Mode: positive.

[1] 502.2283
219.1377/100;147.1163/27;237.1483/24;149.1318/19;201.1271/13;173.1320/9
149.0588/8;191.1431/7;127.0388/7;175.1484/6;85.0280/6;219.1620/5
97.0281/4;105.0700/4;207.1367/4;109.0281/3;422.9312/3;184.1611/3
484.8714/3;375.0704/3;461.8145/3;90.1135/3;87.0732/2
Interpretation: C23H36NO11+; most likely C23H32O11 as [M+NH4]+. No structure assigned. tR 11.6 min.
Assigned peaks: 85.0280 C4H5O2+; 97.0281 C5H5O2+; 127.0388 C6H7O3+; 147.1163 C11H15+; 149.0588 C9H9O2+; 149.1318 C11H17+; 173.1320 C13H17+; 175.1484 C13H19+; 191.1431 C13H19O+; 201.1271 C14H17O+; 219.1377 C14H19O2+; 237.1483 C14H21O3+

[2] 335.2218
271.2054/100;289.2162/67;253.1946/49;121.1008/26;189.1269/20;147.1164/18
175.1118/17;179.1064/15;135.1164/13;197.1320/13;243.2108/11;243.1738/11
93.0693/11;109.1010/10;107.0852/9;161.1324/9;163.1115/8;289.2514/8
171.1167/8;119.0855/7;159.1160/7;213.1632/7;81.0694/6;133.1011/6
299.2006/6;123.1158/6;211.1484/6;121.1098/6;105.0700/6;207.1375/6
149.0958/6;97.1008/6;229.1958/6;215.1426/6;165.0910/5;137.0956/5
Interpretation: C20H31O4+; most likely C20H30O4 as [M+H]+. No structure assigned. tR 11.0 min.
Assigned peaks: 81.0694 C6H9+; 93.0693 C7H9+; 97.1008 C7H13+; 105.0700 C8H9+; 107.0852 C8H11+; 109.1010 C8H13+; 119.0855 C9H11+; 121.1008 C9H13+; 123.1158 C9H15+; 133.1011 C10H13+; 135.1164 C10H15+; 137.0956 C9H13O+; 147.1164 C11H15+; 149.0958 C10H13O+; 159.1160 C12H15+; 161.1324 C12H17+; 163.1115 C11H15O+; 165.0910 C10H13O2+; 171.1167 C13H15+; 175.1118 C12H15O+; 179.1064 C11H15O2+; 189.1269 C13H17O+; 207.1375 C13H19O2+; 213.1632 C16H21+; 215.1426 C15H19O+; 243.1738 C17H23O+ loss of C3H8O3; 243.2108 C18H27+ loss of C2H4O4; 253.1946 C19H25+ loss of CH6O4; 271.2054 C19H27O+ loss of CH2O2 + H2O; 289.2162 C19H29O2+ loss of CH2O2
Candidates for C20H30O4 [M+H]+, with the chance of each: C=CC1(C)CC(O)C2(CCC3C(C)(C(=O)O)CCCC3(C)C2=O)C1 5%; 8alpha-8-Hydroxy-12-oxo-13-abieten-18-oic acid, CC(C)C1=CC2(O)CCC3C(C)(C(=O)O)CCCC3(C)C2CC1=O 5%; CC1C(=O)C23CCC4C(C)(C(=O)O)CCCC4(C)C2(O)CCC1C3 4%; other 86%

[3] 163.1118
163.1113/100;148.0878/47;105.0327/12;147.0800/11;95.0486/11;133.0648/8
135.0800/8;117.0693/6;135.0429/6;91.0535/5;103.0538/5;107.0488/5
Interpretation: The ion is C11H15O+. tR 12.5 min.
Assigned peaks: 91.0535 C7H7+ loss of C4H8O; 95.0486 C6H7O+ loss of C5H8; 103.0538 C8H7+ loss of C3H8O; 105.0327 C7H5O+ loss of C4H10; 107.0488 C7H7O+ loss of C4H8; 117.0693 C9H9+ loss of C2H6O; 133.0648 C9H9O+ loss of C2H6; 135.0800 C9H11O+ loss of C2H4; 147.0800 C10H11O+ loss of CH4; 148.0878 C10H12O+•; 163.1113 C11H15O+ precursor

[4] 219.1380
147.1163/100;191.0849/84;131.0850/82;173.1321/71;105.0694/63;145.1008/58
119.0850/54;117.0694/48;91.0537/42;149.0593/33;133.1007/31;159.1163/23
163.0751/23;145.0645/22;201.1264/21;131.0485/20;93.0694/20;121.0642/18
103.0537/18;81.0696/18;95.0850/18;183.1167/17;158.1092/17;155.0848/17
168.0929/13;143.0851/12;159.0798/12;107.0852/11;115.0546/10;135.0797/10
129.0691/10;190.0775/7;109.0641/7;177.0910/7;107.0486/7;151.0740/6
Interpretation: The ion is C14H19O2+. tR 11.6 min.
Assigned peaks: 81.0696 C6H9+; 91.0537 C7H7+; 93.0694 C7H9+; 95.0850 C7H11+; 103.0537 C8H7+; 105.0694 C8H9+; 107.0486 C7H7O+; 107.0852 C8H11+; 109.0641 C7H9O+; 115.0546 C9H7+; 117.0694 C9H9+; 119.0850 C9H11+; 121.0642 C8H9O+ loss of C6H10O; 129.0691 C10H9+ loss of C4H10O2; 131.0485 C9H7O+ loss of C5H12O; 131.0850 C10H11+ loss of C4H8O2; 133.1007 C10H13+ loss of C4H6O2; 135.0797 C9H11O+ loss of C5H8O; 143.0851 C11H11+ loss of C3H8O2; 145.0645 C10H9O+ loss of C4H10O; 145.1008 C11H13+ loss of C3H6O2; 147.1163 C11H15+ loss of C3H4O2; 149.0593 C9H9O2+ loss of C5H10; 151.0740 C9H11O2+ loss of C5H8; 155.0848 C12H11+ loss of C2H8O2; 158.1092 C12H14+•; 159.0798 C11H11O+ loss of C3H8O; 159.1163 C12H15+ loss of C2H4O2; 163.0751 C10H11O2+ loss of C4H8; 168.0929 C13H12+•; 173.1321 C13H17+ loss of CH2O2; 177.0910 C11H13O2+ loss of C3H6; 183.1167 C14H15+ loss of 2 H2O; 201.1264 C14H17O+ loss of H2O
Candidates for C14H18O2 [M+H]+, with the chance of each: C=C(C)C1CC=C(C2CC=CC(=O)O2)CC1 13%; C=C1C(=O)OC2C=C3CCC(C)C3(C)CC12 3%; other 84%

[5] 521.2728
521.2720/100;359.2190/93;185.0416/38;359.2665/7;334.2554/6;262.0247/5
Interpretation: The ion is C26H42NaO9+. tR 11.0 min.
Assigned peaks: 185.0416 C6H10NaO5+; 359.2190 C20H32NaO4+; 521.2720 C26H42NaO9+ precursor

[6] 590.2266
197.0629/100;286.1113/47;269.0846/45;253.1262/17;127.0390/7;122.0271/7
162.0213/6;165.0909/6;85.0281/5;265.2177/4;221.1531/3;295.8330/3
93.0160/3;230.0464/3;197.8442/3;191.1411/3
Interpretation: No annotation. tR 11.4 min.

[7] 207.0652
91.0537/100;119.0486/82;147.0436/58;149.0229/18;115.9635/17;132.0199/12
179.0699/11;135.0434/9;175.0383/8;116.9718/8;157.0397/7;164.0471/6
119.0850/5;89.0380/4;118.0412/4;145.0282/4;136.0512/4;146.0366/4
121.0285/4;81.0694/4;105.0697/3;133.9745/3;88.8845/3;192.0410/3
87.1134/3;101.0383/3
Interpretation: The ion is C11H11O4+. Class: Cinnamic acids and derivatives. tR 11.9 min.
Assigned peaks: 89.0380 C7H5+; 91.0537 C7H7+; 119.0486 C8H7O+ loss of C3H4O3; 119.0850 C9H11+ loss of C2O4; 135.0434 C8H7O2+ loss of C3H4O2; 145.0282 C9H5O2+ loss of C2H6O2; 147.0436 C9H7O2+ loss of C2H4O2; 149.0229 C8H5O3+ loss of C3H6O; 175.0383 C10H7O3+ loss of CH4O; 179.0699 C10H11O3+ loss of CO

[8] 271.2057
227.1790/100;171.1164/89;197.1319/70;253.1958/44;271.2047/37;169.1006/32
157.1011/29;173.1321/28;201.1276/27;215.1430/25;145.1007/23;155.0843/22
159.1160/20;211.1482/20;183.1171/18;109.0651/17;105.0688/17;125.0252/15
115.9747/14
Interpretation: The ion is C19H27O+. tR 11.6 min.
Assigned peaks: 105.0688 C8H9+; 109.0651 C7H9O+; 145.1007 C11H13+; 155.0843 C12H11+; 157.1011 C12H13+; 159.1160 C12H15+; 169.1006 C13H13+; 171.1164 C13H15+; 173.1321 C13H17+ loss of C6H10O; 183.1171 C14H15+ loss of C5H12O; 197.1319 C15H17+ loss of C4H10O; 201.1276 C14H17O+ loss of C5H10; 211.1482 C16H19+ loss of C3H8O; 215.1430 C15H19O+ loss of C4H8; 227.1790 C17H23+ loss of C2H4O; 271.2047 C19H27O+ precursor

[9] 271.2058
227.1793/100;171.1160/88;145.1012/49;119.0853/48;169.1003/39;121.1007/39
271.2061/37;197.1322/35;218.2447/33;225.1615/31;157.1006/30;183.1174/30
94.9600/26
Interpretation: The ion is C19H27O+. tR 12.5 min.
Assigned peaks: 119.0853 C9H11+; 121.1007 C9H13+; 145.1012 C11H13+; 157.1006 C12H13+; 169.1003 C13H13+; 171.1160 C13H15+; 197.1322 C15H17+ loss of C4H10O; 227.1793 C17H23+ loss of C2H4O; 271.2061 C19H27O+ precursor

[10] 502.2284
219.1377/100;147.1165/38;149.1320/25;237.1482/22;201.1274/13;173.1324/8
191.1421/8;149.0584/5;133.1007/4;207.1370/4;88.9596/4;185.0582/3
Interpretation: C23H36NO11+; most likely C23H32O11 as [M+NH4]+. No structure assigned. tR 11.9 min.
Assigned peaks: 133.1007 C10H13+; 147.1165 C11H15+; 149.0584 C9H9O2+; 149.1320 C11H17+; 173.1324 C13H17+; 191.1421 C13H19O+; 201.1274 C14H17O+; 219.1377 C14H19O2+; 237.1482 C14H21O3+

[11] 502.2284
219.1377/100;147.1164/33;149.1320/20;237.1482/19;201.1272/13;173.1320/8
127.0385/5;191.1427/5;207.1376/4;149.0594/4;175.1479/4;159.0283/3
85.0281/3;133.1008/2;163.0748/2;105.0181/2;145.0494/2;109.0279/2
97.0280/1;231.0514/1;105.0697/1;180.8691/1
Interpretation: C23H36NO11+; most likely C23H32O11 as [M+NH4]+. No structure assigned. tR 11.7 min.
Assigned peaks: 127.0385 C6H7O3+; 147.1164 C11H15+; 149.0594 C9H9O2+; 149.1320 C11H17+; 173.1320 C13H17+; 191.1427 C13H19O+; 201.1272 C14H17O+; 207.1376 C13H19O2+; 219.1377 C14H19O2+; 237.1482 C14H21O3+

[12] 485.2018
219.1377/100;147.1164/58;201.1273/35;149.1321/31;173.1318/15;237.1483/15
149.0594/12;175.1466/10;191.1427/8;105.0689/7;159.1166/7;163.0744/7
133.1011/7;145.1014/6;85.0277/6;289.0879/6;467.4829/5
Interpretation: The ion is C23H33O11+. tR 11.7 min.
Assigned peaks: 85.0277 C4H5O2+; 105.0689 C8H9+; 133.1011 C10H13+; 145.1014 C11H13+; 147.1164 C11H15+; 149.0594 C9H9O2+; 149.1321 C11H17+; 159.1166 C12H15+; 163.0744 C10H11O2+; 173.1318 C13H17+; 175.1466 C13H19+; 191.1427 C13H19O+; 201.1273 C14H17O+; 219.1377 C14H19O2+; 237.1483 C14H21O3+

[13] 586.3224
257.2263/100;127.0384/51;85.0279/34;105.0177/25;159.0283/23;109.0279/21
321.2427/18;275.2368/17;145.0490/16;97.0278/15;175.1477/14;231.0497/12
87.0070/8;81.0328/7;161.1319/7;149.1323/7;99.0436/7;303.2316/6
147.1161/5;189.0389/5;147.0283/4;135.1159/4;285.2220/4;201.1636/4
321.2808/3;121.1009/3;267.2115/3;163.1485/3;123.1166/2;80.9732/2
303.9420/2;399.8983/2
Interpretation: C29H48NO11+; most likely C29H44O11 as [M+NH4]+. No structure assigned. tR 12.3 min.
Assigned peaks: 81.0328 C5H5O+; 85.0279 C4H5O2+; 87.0070 C3H3O3+; 97.0278 C5H5O2+; 99.0436 C5H7O2+; 105.0177 C3H5O4+; 109.0279 C6H5O2+; 127.0384 C6H7O3+; 135.1159 C10H15+; 145.0490 C6H9O4+; 147.0283 C5H7O5+; 147.1161 C11H15+; 149.1323 C11H17+; 159.0283 C6H7O5+; 161.1319 C12H17+; 175.1477 C13H19+; 189.0389 C7H9O6+; 231.0497 C9H11O7+; 257.2263 C19H29+; 275.2368 C19H31O+; 303.2316 C20H31O2+

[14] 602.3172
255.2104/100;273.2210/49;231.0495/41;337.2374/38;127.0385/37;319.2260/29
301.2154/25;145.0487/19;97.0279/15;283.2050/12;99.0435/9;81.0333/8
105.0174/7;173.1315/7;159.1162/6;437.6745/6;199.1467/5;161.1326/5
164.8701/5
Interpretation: C29H48NO12+; most likely C29H44O12 as [M+NH4]+. No structure assigned. tR 11.0 min.
Assigned peaks: 81.0333 C5H5O+; 97.0279 C5H5O2+; 99.0435 C5H7O2+; 105.0174 C3H5O4+; 127.0385 C6H7O3+; 145.0487 C6H9O4+; 159.1162 C12H15+; 161.1326 C12H17+; 173.1315 C13H17+; 199.1467 C15H19+; 231.0495 C9H11O7+; 255.2104 C19H27+; 273.2210 C19H29O+; 283.2050 C20H27O+; 301.2154 C20H29O2+; 319.2260 C20H31O3+

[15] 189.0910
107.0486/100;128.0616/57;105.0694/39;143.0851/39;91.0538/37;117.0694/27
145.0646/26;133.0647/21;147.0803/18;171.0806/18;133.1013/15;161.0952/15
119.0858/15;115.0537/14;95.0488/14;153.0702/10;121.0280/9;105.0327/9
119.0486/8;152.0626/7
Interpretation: The ion is C12H13O2+. tR 11.5 min.
Assigned peaks: 91.0538 C7H7+ loss of C5H6O2; 95.0488 C6H7O+ loss of C6H6O; 105.0327 C7H5O+ loss of C5H8O; 105.0694 C8H9+ loss of C4H4O2; 107.0486 C7H7O+ loss of C5H6O; 115.0537 C9H7+ loss of C3H6O2; 117.0694 C9H9+ loss of C3H4O2; 119.0486 C8H7O+ loss of C4H6O; 119.0858 C9H11+ loss of C3H2O2; 121.0280 C7H5O2+ loss of C5H8; 128.0616 C10H8+•; 133.0647 C9H9O+ loss of C3H4O; 133.1013 C10H13+ loss of C2O2; 143.0851 C11H11+ loss of CH2O2; 145.0646 C10H9O+ loss of C2H4O; 147.0803 C10H11O+ loss of C2H2O; 153.0702 C12H9+ loss of 2 H2O; 161.0952 C11H13O+ loss of CO; 171.0806 C12H11O+ loss of H2O

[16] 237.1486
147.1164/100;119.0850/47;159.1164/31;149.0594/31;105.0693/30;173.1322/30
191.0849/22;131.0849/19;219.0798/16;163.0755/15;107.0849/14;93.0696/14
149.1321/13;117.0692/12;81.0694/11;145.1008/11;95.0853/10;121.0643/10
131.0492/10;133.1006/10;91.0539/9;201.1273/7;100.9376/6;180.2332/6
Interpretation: C14H21O3+; most likely C14H20O3 as [M+H]+. No structure assigned. tR 11.6 min.
Assigned peaks: 81.0694 C6H9+; 91.0539 C7H7+; 93.0696 C7H9+; 95.0853 C7H11+; 105.0693 C8H9+; 107.0849 C8H11+; 117.0692 C9H9+; 119.0850 C9H11+; 121.0643 C8H9O+; 131.0849 C10H11+; 133.1006 C10H13+; 145.1008 C11H13+ loss of C3H8O3; 147.1164 C11H15+ loss of C3H6O3; 149.0594 C9H9O2+ loss of C5H12O; 149.1321 C11H17+ loss of C3H4O3; 159.1164 C12H15+ loss of C2H6O3; 163.0755 C10H11O2+ loss of C4H10O; 173.1322 C13H17+ loss of CH2O2 + H2O; 201.1273 C14H17O+ loss of 2 H2O

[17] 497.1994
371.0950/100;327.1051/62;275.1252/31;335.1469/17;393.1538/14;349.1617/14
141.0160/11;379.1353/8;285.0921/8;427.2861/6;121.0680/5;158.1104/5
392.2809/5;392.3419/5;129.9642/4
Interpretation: Unassigned. tR 11.4 min.

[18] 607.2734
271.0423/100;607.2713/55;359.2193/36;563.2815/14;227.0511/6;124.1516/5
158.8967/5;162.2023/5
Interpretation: C29H44NaO12+; most likely C29H44O12 as [M+Na]+. No structure assigned. Class: Prenol lipids. tR 11.0 min.
Assigned peaks: 227.0511 C8H12NaO6+; 271.0423 C9H12NaO8+; 359.2193 C22H31O4+; 563.2815 C28H44NaO10+ loss of CO2; 607.2713 C29H44NaO12+ precursor

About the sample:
Species: Sorghum bicolor
Instrument: Orbitrap Fusion
Strain: accession PI29
Material: root
Method: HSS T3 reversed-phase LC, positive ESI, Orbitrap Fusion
Study: Sorghum Root Metabolomics
